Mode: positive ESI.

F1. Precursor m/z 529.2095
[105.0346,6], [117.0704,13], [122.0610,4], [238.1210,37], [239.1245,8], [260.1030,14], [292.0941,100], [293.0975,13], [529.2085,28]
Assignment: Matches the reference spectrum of Asperphenamate. Formula C32H30N2O4, ion [M+Na]+, structure N(C(=O)c1ccccc1)C(Cc1ccccc1)C(=O)OCC(Cc1ccccc1)NC(=O)c1ccccc1. RT 8.0 min.
Peak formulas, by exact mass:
- 105.0346 C7H5O+ benzoyl
- 117.0704 C9H9+
- 122.0610 C7H8NO+ (piece *NC(=O)c1ccccc1)
- 260.1030 C16H15NNaO+
- 529.2085 C32H30N2NaO4+ precursor

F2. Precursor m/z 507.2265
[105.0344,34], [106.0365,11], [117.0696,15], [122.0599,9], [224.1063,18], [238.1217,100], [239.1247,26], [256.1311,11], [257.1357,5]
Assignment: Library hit: Asperphenamate; C32H30N2O4; [M+H]+; O=C(NC(COC(=O)C(Cc1ccccc1)NC(=O)c1ccccc1)Cc1ccccc1)c1ccccc1. A positional isomer or stereoisomer could give the same spectrum. RT 8.0 min.
Peak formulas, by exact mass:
- 105.0344 C7H5O+ benzoyl
- 117.0696 C9H9+
- 122.0599 C7H8NO+ (piece *NC(=O)c1ccccc1)
- 224.1063 C15H14NO+ (piece *C(Cc1ccccc1)NC(=O)c1ccccc1)
- 238.1217 C16H16NO+ (piece *CC(Cc1ccccc1)NC(=O)c1ccccc1)
- 256.1311 C16H18NO2+

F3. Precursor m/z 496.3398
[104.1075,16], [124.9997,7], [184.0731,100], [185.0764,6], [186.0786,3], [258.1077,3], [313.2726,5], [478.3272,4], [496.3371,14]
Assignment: lysophosphatidylcholine; LPC 16:0; C24H50NO7P; [M+H]+. RT 8.1 min.
Peak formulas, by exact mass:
- 104.1075 C5H14NO+
- 124.9997 C2H6O4P+
- 184.0731 C5H15NO4P+
- 313.2726 C19H37O3+
- 496.3371 C24H51NO7P+ precursor

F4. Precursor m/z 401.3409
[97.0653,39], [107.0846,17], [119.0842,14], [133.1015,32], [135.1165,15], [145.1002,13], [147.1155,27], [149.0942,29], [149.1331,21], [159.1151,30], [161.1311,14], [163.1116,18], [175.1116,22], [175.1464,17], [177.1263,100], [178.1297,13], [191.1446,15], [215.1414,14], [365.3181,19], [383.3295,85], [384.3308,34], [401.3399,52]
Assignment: Ion formula C27H45O2+; adduct and structure open. (p = 1.00). RT 10.8 min.
Peak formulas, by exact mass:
- 97.0653 C6H9O+
- 107.0846 C8H11+
- 119.0842 C9H11+
- 133.1015 C10H13+
- 135.1165 C10H15+
- 145.1002 C11H13+
- 147.1155 C11H15+
- 149.0942 C10H13O+
- 149.1331 C11H17+
- 159.1151 C12H15+
- 161.1311 C12H17+
- 163.1116 C11H15O+
- 175.1116 C12H15O+
- 175.1464 C13H19+
- 177.1263 C12H17O+
- 191.1446 C13H19O+
- 215.1414 C15H19O+
- 365.3181 C27H41+
- 383.3295 C27H43O+
- 401.3399 C27H45O2+ precursor

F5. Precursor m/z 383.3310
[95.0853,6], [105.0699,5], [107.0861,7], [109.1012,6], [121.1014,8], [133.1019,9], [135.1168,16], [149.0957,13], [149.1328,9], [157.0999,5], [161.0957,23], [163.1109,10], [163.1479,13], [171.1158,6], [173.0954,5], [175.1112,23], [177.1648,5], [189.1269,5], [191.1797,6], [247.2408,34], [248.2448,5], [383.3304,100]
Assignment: Level 2: C27H42O | [M+H]+ | CC(C)CCCC(C)C1CCC2C3=CC=C4CC(=O)CCC4(C)C3CCC21C. RT 12.5 min.
Peak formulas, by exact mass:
- 95.0853 C7H11+
- 105.0699 C8H9+
- 107.0861 C8H11+
- 109.1012 C8H13+
- 121.1014 C9H13+
- 133.1019 C10H13+
- 135.1168 C10H15+
- 149.0957 C10H13O+
- 149.1328 C11H17+
- 157.0999 C12H13+
- 161.0957 C11H13O+
- 163.1109 C11H15O+
- 163.1479 C12H19+
- 171.1158 C13H15+
- 173.0954 C12H13O+
- 175.1112 C12H15O+
- 177.1648 C13H21+
- 189.1269 C13H17O+
- 191.1797 C14H23+
- 247.2408 C18H31+
- 383.3304 C27H43O+ precursor

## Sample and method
Species named by the depositors: Homo sapiens
Acquired on: maXis
Title: Mattress Dust
